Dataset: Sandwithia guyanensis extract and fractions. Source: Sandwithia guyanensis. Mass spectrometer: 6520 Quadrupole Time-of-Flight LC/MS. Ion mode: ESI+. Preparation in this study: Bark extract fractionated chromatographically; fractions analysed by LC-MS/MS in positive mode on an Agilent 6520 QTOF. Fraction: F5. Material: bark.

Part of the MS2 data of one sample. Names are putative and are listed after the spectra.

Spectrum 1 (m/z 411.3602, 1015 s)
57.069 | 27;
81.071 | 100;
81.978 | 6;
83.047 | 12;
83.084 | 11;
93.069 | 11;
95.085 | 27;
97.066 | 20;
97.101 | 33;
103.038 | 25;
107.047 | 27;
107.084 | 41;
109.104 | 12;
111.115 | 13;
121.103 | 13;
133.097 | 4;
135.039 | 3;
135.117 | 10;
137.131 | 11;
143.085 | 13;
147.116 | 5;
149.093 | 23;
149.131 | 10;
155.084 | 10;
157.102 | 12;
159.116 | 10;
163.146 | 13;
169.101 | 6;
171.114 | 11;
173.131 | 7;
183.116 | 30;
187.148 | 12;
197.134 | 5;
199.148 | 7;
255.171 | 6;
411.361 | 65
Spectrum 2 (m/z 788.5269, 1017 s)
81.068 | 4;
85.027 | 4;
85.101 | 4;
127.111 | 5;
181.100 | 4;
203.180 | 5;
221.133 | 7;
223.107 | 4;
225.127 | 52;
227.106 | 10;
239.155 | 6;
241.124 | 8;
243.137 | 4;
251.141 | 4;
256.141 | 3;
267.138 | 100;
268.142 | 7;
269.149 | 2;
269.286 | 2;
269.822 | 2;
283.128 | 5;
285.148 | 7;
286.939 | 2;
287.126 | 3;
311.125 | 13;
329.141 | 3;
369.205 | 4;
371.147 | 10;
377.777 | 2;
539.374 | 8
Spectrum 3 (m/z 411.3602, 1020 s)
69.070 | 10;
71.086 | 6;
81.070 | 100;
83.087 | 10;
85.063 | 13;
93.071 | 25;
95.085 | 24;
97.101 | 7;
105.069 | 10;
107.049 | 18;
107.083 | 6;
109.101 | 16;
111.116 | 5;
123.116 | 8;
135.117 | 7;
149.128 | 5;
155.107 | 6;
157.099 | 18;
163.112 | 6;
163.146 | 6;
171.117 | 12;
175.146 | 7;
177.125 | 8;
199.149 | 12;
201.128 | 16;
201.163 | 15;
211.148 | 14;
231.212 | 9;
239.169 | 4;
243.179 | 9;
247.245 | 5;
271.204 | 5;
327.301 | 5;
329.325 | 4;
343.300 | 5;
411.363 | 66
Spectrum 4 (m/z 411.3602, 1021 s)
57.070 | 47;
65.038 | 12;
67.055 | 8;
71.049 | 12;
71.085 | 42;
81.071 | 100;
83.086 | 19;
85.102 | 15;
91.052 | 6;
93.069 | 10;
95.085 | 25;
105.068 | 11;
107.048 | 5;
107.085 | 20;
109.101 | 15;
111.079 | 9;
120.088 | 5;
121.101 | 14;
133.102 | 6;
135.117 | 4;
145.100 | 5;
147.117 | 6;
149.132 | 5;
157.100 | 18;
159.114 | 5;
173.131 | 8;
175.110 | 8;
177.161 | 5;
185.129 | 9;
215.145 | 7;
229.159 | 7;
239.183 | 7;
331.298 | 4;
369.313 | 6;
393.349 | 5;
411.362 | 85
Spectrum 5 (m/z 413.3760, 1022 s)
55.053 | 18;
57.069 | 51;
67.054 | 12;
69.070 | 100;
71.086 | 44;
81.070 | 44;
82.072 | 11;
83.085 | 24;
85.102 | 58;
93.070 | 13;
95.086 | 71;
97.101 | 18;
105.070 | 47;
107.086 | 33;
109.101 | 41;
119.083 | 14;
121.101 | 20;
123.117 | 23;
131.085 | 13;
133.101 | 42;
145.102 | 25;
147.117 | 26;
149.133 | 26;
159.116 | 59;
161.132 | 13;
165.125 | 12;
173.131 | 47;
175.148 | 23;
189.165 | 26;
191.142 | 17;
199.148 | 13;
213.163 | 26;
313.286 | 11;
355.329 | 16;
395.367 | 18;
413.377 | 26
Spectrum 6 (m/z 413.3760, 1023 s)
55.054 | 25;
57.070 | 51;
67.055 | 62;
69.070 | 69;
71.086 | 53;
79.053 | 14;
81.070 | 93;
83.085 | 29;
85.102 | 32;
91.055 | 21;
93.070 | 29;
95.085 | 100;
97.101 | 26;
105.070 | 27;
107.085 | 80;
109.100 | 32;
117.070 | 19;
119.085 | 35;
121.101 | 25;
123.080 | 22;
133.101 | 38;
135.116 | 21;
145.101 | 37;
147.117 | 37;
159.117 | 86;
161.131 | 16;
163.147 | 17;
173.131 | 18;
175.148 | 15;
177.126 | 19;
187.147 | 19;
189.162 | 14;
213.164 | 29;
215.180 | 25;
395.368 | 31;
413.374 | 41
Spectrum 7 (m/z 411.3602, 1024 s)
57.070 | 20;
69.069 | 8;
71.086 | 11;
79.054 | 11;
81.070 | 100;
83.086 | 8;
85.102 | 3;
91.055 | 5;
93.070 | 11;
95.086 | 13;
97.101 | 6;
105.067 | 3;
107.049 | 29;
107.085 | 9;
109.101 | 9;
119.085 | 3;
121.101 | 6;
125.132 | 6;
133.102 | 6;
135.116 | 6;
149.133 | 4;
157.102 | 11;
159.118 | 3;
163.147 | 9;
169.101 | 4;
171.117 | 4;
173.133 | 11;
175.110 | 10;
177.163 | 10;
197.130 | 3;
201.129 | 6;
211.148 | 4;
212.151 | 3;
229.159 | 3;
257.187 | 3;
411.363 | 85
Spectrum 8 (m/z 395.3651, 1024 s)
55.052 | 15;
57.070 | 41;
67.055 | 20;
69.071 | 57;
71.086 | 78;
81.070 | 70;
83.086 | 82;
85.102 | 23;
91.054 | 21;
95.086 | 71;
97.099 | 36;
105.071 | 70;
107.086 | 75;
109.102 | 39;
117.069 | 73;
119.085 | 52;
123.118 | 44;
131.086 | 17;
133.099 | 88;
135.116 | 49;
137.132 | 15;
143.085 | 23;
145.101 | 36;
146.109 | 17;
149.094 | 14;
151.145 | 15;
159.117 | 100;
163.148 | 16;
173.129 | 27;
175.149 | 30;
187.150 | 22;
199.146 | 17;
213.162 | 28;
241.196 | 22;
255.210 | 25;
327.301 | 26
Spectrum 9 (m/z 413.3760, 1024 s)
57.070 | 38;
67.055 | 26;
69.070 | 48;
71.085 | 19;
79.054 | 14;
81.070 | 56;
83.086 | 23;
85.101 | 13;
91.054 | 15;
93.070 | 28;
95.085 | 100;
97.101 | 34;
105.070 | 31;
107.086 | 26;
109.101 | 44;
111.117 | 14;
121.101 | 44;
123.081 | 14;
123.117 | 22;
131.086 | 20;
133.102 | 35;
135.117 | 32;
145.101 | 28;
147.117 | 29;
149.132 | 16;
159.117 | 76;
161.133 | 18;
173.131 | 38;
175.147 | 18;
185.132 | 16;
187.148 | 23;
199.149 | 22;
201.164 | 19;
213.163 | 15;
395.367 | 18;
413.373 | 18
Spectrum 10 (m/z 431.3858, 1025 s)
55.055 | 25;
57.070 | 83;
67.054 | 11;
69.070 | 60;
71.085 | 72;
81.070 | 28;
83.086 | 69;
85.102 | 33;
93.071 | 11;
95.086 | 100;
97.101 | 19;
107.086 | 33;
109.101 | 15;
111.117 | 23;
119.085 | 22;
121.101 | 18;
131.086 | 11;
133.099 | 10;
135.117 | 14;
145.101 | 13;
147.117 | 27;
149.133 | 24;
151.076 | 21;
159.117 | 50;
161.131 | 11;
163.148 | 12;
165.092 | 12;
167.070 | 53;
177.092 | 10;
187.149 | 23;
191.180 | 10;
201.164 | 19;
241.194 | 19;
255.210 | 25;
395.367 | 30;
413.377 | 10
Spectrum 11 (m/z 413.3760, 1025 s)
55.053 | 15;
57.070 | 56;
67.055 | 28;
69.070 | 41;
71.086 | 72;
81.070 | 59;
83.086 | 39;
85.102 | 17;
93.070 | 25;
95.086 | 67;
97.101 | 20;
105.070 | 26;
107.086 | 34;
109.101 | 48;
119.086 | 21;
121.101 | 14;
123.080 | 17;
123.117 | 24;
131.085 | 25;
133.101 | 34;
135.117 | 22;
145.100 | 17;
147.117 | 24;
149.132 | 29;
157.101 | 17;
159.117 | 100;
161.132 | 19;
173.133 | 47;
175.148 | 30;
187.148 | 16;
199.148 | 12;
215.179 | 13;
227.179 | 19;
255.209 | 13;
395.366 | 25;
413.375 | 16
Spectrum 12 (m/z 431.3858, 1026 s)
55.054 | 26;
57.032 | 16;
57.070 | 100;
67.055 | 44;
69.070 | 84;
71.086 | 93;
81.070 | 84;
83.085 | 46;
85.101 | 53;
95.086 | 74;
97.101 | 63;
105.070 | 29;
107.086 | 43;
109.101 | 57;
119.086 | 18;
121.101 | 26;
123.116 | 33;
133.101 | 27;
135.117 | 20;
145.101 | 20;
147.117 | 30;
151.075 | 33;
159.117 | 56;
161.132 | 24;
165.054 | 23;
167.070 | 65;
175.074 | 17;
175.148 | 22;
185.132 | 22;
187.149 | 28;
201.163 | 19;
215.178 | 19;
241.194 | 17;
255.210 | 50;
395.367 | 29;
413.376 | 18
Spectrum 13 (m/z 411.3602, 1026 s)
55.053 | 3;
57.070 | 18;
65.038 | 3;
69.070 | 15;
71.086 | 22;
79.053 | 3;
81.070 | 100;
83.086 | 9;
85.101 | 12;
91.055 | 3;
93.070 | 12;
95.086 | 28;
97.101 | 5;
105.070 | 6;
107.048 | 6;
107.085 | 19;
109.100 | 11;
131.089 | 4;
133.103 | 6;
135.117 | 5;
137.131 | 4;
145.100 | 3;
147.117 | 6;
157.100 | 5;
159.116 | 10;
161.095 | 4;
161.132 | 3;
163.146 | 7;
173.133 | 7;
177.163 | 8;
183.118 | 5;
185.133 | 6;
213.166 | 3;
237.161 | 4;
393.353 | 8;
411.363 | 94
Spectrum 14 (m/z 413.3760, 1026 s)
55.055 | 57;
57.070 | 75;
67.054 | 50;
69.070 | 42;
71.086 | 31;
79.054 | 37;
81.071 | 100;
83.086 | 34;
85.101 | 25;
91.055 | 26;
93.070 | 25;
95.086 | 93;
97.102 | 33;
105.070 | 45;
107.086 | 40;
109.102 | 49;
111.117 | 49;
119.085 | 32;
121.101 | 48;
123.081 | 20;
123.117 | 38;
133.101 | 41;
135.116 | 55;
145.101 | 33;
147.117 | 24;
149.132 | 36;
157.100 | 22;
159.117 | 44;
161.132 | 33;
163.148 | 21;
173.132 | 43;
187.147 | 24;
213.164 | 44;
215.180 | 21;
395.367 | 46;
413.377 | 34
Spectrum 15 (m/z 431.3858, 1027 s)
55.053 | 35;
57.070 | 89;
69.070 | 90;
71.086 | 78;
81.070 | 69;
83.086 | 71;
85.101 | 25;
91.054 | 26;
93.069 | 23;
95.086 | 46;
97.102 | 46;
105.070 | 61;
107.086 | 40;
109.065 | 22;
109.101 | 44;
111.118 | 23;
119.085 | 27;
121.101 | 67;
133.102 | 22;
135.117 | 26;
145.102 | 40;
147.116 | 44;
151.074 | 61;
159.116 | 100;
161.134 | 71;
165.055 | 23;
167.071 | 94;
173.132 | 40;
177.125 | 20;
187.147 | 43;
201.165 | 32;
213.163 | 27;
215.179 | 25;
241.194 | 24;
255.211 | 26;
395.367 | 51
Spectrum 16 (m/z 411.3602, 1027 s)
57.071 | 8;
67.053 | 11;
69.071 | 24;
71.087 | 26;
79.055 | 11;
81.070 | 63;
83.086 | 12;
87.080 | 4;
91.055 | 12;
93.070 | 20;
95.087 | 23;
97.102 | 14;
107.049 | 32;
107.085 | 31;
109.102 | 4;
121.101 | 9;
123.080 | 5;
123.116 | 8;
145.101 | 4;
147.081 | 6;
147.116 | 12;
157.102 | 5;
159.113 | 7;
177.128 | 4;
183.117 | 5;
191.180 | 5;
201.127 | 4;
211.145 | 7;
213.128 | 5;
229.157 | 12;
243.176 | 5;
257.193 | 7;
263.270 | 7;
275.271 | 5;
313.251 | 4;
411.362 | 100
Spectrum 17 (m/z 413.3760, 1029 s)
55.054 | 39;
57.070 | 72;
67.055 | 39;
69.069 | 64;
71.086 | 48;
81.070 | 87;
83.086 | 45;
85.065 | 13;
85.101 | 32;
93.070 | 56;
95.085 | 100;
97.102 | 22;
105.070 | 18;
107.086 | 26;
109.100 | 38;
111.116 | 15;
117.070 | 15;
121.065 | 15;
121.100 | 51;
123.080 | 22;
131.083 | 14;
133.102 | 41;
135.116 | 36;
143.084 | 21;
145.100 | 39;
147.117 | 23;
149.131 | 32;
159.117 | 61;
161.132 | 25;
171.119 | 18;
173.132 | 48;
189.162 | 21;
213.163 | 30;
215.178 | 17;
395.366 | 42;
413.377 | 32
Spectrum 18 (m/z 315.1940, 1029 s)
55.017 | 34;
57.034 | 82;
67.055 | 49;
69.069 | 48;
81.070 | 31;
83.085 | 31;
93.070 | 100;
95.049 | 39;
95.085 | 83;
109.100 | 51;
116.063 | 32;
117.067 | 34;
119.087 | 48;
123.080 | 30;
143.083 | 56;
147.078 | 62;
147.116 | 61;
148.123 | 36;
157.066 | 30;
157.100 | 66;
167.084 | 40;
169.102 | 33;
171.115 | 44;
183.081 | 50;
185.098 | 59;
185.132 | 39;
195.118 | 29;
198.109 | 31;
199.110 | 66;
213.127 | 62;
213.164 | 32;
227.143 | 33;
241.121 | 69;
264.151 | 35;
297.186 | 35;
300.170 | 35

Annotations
1 (411.3602): Ion formula C29H47O+; adduct and structure open. Likely class: Steroids and steroid derivatives.
Annotated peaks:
- 57.069 C4H9+
- 81.071 C6H9+
- 93.069 C7H9+
- 95.085 C7H11+
- 97.101 C7H13+
- 135.117 C10H15+
- 143.085 C11H11+
- 157.102 C12H13+
- 159.116 C12H15+
- 169.101 C13H13+
- 183.116 C14H15+
- 187.148 C14H19+
- 199.148 C15H19+
- 411.361 precursor
2 (788.5269): Unknown.
3 (411.3602): Ion formula C29H47O+; adduct and structure open.
Annotated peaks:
- 69.070 C5H9+
- 71.086 C5H11+
- 81.070 C6H9+
- 93.071 C7H9+
- 95.085 C7H11+
- 97.101 C7H13+
- 105.069 C8H9+
- 107.049 C7H7O+
- 109.101 C8H13+
- 111.116 C8H15+
- 123.116 C9H15+
- 135.117 C10H15+
- 163.112 C11H15O+
- 171.117 C13H15+
- 199.149 C15H19+
- 201.128 C14H17O+
- 201.163 C15H21+
- 211.148 C16H19+
- 343.300 C24H39O+ loss of C5H8
- 411.363 precursor
4 (411.3602): Tentative composition C29H47O+.
Annotated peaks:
- 57.070 C4H9+
- 65.038 C5H5+
- 67.055 C5H7+
- 71.049 C4H7O+
- 71.085 C5H11+
- 81.071 C6H9+
- 83.086 C6H11+
- 85.102 C6H13+
- 93.069 C7H9+
- 95.085 C7H11+
- 107.085 C8H11+
- 109.101 C8H13+
- 135.117 C10H15+
- 145.100 C11H13+
- 147.117 C11H15+
- 149.132 C11H17+
- 229.159 C16H21O+
- 331.298 C23H39O+ loss of C6H8
- 411.362 precursor
5 (413.3760): Ion formula C29H49O+; adduct and structure open.
Annotated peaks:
- 57.069 C4H9+
- 67.054 C5H7+
- 69.070 C5H9+
- 71.086 C5H11+
- 81.070 C6H9+
- 83.085 C6H11+
- 85.102 C6H13+
- 93.070 C7H9+
- 95.086 C7H11+
- 97.101 C7H13+
- 105.070 C8H9+
- 107.086 C8H11+
- 109.101 C8H13+
- 123.117 C9H15+
- 131.085 C10H11+
- 133.101 C10H13+
- 145.102 C11H13+
- 147.117 C11H15+
- 149.133 C11H17+
- 159.116 C12H15+
- 161.132 C12H17+
- 175.148 C13H19+
- 191.142 C13H19O+
- 199.148 C15H19+
- 213.163 C16H21+
- 395.367 C29H47+ loss of H2O
- 413.377 precursor
6 (413.3760): Ion formula C29H49O+; adduct and structure open.
Annotated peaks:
- 55.054 C4H7+
- 57.070 C4H9+
- 67.055 C5H7+
- 69.070 C5H9+
- 71.086 C5H11+
- 81.070 C6H9+
- 83.085 C6H11+
- 91.055 C7H7+
- 93.070 C7H9+
- 95.085 C7H11+
- 97.101 C7H13+
- 105.070 C8H9+
- 107.085 C8H11+
- 109.100 C8H13+
- 117.070 C9H9+
- 119.085 C9H11+
- 123.080 C8H11O+
- 133.101 C10H13+
- 135.116 C10H15+
- 145.101 C11H13+
- 147.117 C11H15+
- 159.117 C12H15+
- 175.148 C13H19+
- 213.164 C16H21+
- 215.180 C16H23+
- 395.368 C29H47+ loss of H2O
- 413.374 precursor
7 (411.3602): Ion formula C29H47O+; adduct and structure open. Likely class: Steroids and steroid derivatives.
Annotated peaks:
- 57.070 C4H9+
- 69.069 C5H9+
- 71.086 C5H11+
- 79.054 C6H7+
- 81.070 C6H9+
- 83.086 C6H11+
- 91.055 C7H7+
- 93.070 C7H9+
- 95.086 C7H11+
- 97.101 C7H13+
- 107.049 C7H7O+
- 107.085 C8H11+
- 109.101 C8H13+
- 125.132 C9H17+
- 133.102 C10H13+
- 157.102 C12H13+
- 163.147 C12H19+
- 173.133 C13H17+
- 177.163 C13H21+
- 211.148 C16H19+
- 411.363 precursor
8 (395.3651): Ion formula C29H47+; adduct and structure open.
Annotated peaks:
- 57.070 C4H9+
- 67.055 C5H7+
- 69.071 C5H9+
- 71.086 C5H11+
- 81.070 C6H9+
- 83.086 C6H11+
- 85.102 C6H13+
- 91.054 C7H7+
- 95.086 C7H11+
- 105.071 C8H9+
- 107.086 C8H11+
- 117.069 C9H9+
- 119.085 C9H11+
- 131.086 C10H11+
- 135.116 C10H15+
- 137.132 C10H17+
- 143.085 C11H11+
- 145.101 C11H13+
- 146.109 C11H14+•
- 159.117 C12H15+
- 163.148 C12H19+
- 241.196 C18H25+
- 255.210 C19H27+
9 (413.3760): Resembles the [M+H-H2O]+ spectrum of 7alpha-Hydroxycholesterol (CC(C)CCCC(C)C1CCC2C3C(O)C=C4CC(O)CCC4(C)C3CCC12C, m/z 385.3465); the precursor differs by +C2H4. Ion formula C29H49O+. Treat the relationship as a lead only. Possibly an in-source product of 12.
Annotated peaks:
- 57.070 C4H9+
- 67.055 C5H7+
- 69.070 C5H9+
- 71.085 C5H11+
- 81.070 C6H9+
- 83.086 C6H11+
- 85.101 C6H13+
- 91.054 C7H7+
- 93.070 C7H9+
- 95.085 C7H11+
- 97.101 C7H13+
- 105.070 C8H9+
- 107.086 C8H11+
- 109.101 C8H13+
- 111.117 C8H15+
- 123.117 C9H15+
- 131.086 C10H11+
- 133.102 C10H13+
- 135.117 C10H15+
- 145.101 C11H13+
- 147.117 C11H15+
- 149.132 C11H17+
- 159.117 C12H15+
- 161.133 C12H17+
- 185.132 C14H17+
- 187.148 C14H19+
- 201.164 C15H21+
- 213.163 C16H21+
- 395.367 C29H47+ loss of H2O
10 (431.3858): Ion formula C29H51O2+; adduct and structure open. Likely class: Steroids and steroid derivatives.
Annotated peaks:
- 55.055 C4H7+
- 57.070 C4H9+
- 67.054 C5H7+
- 69.070 C5H9+
- 71.085 C5H11+
- 81.070 C6H9+
- 83.086 C6H11+
- 85.102 C6H13+
- 93.071 C7H9+
- 95.086 C7H11+
- 97.101 C7H13+
- 107.086 C8H11+
- 109.101 C8H13+
- 111.117 C8H15+
- 119.085 C9H11+
- 131.086 C10H11+
- 135.117 C10H15+
- 145.101 C11H13+
- 147.117 C11H15+
- 149.133 C11H17+
- 151.076 C9H11O2+
- 159.117 C12H15+
- 163.148 C12H19+
- 177.092 C11H13O2+
- 191.180 C14H23+
- 201.164 C15H21+
- 395.367 C29H47+ loss of 2 H2O
- 413.377 C29H49O+ loss of H2O
11 (413.3760): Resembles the [M+H-H2O]+ spectrum of 7alpha-Hydroxycholesterol (CC(C)CCCC(C)C1CCC2C3C(O)C=C4CC(O)CCC4(C)C3CCC12C, m/z 385.3465); the precursor differs by +C2H4. That gives C29H49O+. The link is tentative. May be an in-source fragment of 12.
Annotated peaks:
- 55.053 C4H7+
- 57.070 C4H9+
- 67.055 C5H7+
- 69.070 C5H9+
- 71.086 C5H11+
- 81.070 C6H9+
- 83.086 C6H11+
- 85.102 C6H13+
- 93.070 C7H9+
- 95.086 C7H11+
- 97.101 C7H13+
- 105.070 C8H9+
- 107.086 C8H11+
- 109.101 C8H13+
- 119.086 C9H11+
- 123.117 C9H15+
- 131.085 C10H11+
- 133.101 C10H13+
- 135.117 C10H15+
- 147.117 C11H15+
- 149.132 C11H17+
- 157.101 C12H13+
- 159.117 C12H15+
- 161.132 C12H17+
- 173.133 C13H17+
- 175.148 C13H19+
- 187.148 C14H19+
- 199.148 C15H19+
- 215.179 C16H23+
- 227.179 C17H23+
- 395.366 C29H47+ loss of H2O
- 413.375 precursor
12 (431.3858): Ion formula C29H51O2+; adduct and structure open. Likely class: Steroids and steroid derivatives.
Annotated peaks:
- 55.054 C4H7+
- 57.070 C4H9+
- 67.055 C5H7+
- 69.070 C5H9+
- 71.086 C5H11+
- 81.070 C6H9+
- 83.085 C6H11+
- 85.101 C6H13+
- 95.086 C7H11+
- 97.101 C7H13+
- 105.070 C8H9+
- 107.086 C8H11+
- 109.101 C8H13+
- 119.086 C9H11+
- 123.116 C9H15+
- 133.101 C10H13+
- 135.117 C10H15+
- 145.101 C11H13+
- 147.117 C11H15+
- 151.075 C9H11O2+
- 159.117 C12H15+
- 161.132 C12H17+
- 175.148 C13H19+
- 185.132 C14H17+
- 187.149 C14H19+
- 395.367 C29H47+ loss of 2 H2O
13 (411.3602): Likely formula C29H46O ([M+H]+, ion C29H47O+). Likely class: Steroids and steroid derivatives.
Structure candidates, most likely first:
- 27% Stigmasta-3,5-dien-7-one, CCC(CCC(C)C1CCC2C3C(=O)C=C4C=CCCC4(C)C3CCC12C)C(C)C as [M+H]+
- 6% CCC(CCC(C)C1CCC2C3C(=O)C=C4CC(O)CCC4(C)C3CCC12C)C(C)C as [M+H-H2O]+
- 4% Stigmasta-4,6-dien-3-one, CCC(CCC(C)C1CCC2C3C=CC4=CC(=O)CCC4(C)C3CCC12C)C(C)C as [M+H]+
- 63% other
Annotated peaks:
- 57.070 C4H9+
- 69.070 C5H9+
- 71.086 C5H11+
- 81.070 C6H9+
- 83.086 C6H11+
- 85.101 C6H13+
- 93.070 C7H9+
- 95.086 C7H11+
- 97.101 C7H13+
- 105.070 C8H9+
- 107.085 C8H11+
- 109.100 C8H13+
- 135.117 C10H15+
- 147.117 C11H15+
- 159.116 C12H15+
- 173.133 C13H17+
- 177.163 C13H21+
- 185.133 C14H17+
- 393.353 C29H45+ loss of H2O
- 411.363 precursor
14 (413.3760): Ion formula C29H49O+; adduct and structure open.
Annotated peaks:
- 55.055 C4H7+
- 57.070 C4H9+
- 67.054 C5H7+
- 69.070 C5H9+
- 71.086 C5H11+
- 79.054 C6H7+
- 81.071 C6H9+
- 83.086 C6H11+
- 85.101 C6H13+
- 91.055 C7H7+
- 93.070 C7H9+
- 95.086 C7H11+
- 97.102 C7H13+
- 105.070 C8H9+
- 107.086 C8H11+
- 109.102 C8H13+
- 111.117 C8H15+
- 119.085 C9H11+
- 123.081 C8H11O+
- 123.117 C9H15+
- 133.101 C10H13+
- 135.116 C10H15+
- 145.101 C11H13+
- 147.117 C11H15+
- 149.132 C11H17+
- 159.117 C12H15+
- 161.132 C12H17+
- 163.148 C12H19+
- 173.132 C13H17+
- 213.164 C16H21+
- 215.180 C16H23+
- 395.367 C29H47+ loss of H2O
- 413.377 precursor
15 (431.3858): Likely formula C29H50O2 ([M+H]+, ion C29H51O2+). Likely class: Steroids and steroid derivatives.
Annotated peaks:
- 55.053 C4H7+
- 57.070 C4H9+
- 69.070 C5H9+
- 71.086 C5H11+
- 81.070 C6H9+
- 83.086 C6H11+
- 85.101 C6H13+
- 91.054 C7H7+
- 93.069 C7H9+
- 95.086 C7H11+
- 97.102 C7H13+
- 105.070 C8H9+
- 107.086 C8H11+
- 109.065 C7H9O+
- 109.101 C8H13+
- 111.118 C8H15+
- 119.085 C9H11+
- 133.102 C10H13+
- 135.117 C10H15+
- 145.102 C11H13+
- 147.116 C11H15+
- 159.116 C12H15+
- 173.132 C13H17+
- 201.165 C15H21+
- 213.163 C16H21+
- 215.179 C16H23+
- 395.367 C29H47+ loss of 2 H2O
16 (411.3602): Ion formula C29H47O+; adduct and structure open.
Structure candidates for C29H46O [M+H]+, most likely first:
- 18% CC(C)CCCC(C)C1CCC2C3=CC=C4C(C)(C)C(=O)CCC4(C)C3CCC21C
- 4% C#CC1(O)CC2CCC3(C)C4CCC5(C)C(C(C)CCCC(C)C)CCC5C4CC213
- 3% 4alpha-methyl-5alpha-ergosta-8,14,24(28)-trien-3beta-ol, C=C(CCC(C)C1CC=C2C3=C(CCC21C)C1(C)CCC(O)C(C)C1CC3)C(C)C
- 75% other
Annotated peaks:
- 79.055 C6H7+
- 81.070 C6H9+
- 83.086 C6H11+
- 87.080 C5H11O+
- 91.055 C7H7+
- 93.070 C7H9+
- 97.102 C7H13+
- 107.049 C7H7O+
- 107.085 C8H11+
- 109.102 C8H13+
- 123.080 C8H11O+
- 123.116 C9H15+
- 145.101 C11H13+
- 147.081 C10H11O+
- 147.116 C11H15+
- 157.102 C12H13+
- 177.128 C12H17O+
- 183.117 C14H15+
- 191.180 C14H23+
- 201.127 C14H17O+
- 213.128 C15H17O+
- 411.362 precursor
17 (413.3760): Ion formula C29H49O+; adduct and structure open. Likely class: Steroids and steroid derivatives. Possibly an in-source product of 12.
Annotated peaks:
- 55.054 C4H7+
- 57.070 C4H9+
- 67.055 C5H7+
- 69.069 C5H9+
- 71.086 C5H11+
- 81.070 C6H9+
- 83.086 C6H11+
- 85.065 C5H9O+
- 85.101 C6H13+
- 93.070 C7H9+
- 95.085 C7H11+
- 97.102 C7H13+
- 105.070 C8H9+
- 107.086 C8H11+
- 109.100 C8H13+
- 117.070 C9H9+
- 121.065 C8H9O+
- 123.080 C8H11O+
- 133.102 C10H13+
- 135.116 C10H15+
- 145.100 C11H13+
- 147.117 C11H15+
- 159.117 C12H15+
- 161.132 C12H17+
- 173.132 C13H17+
- 395.366 C29H47+ loss of H2O
- 413.377 precursor
18 (315.1940): Ion formula C20H27O3+; adduct and structure open.
Annotated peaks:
- 55.017 C3H3O+
- 57.034 C3H5O+
- 67.055 C5H7+
- 69.069 C5H9+
- 81.070 C6H9+
- 83.085 C6H11+
- 93.070 C7H9+
- 95.049 C6H7O+
- 95.085 C7H11+
- 119.087 C9H11+
- 123.080 C8H11O+
- 169.102 C13H13+
- 183.081 C13H11O+
- 185.132 C14H17+
- 213.127 C15H17O+
- 213.164 C16H21+
- 227.143 C16H19O+ loss of C4H8O2
- 264.151 C19H20O+•
- 297.186 C20H25O2+ loss of H2O
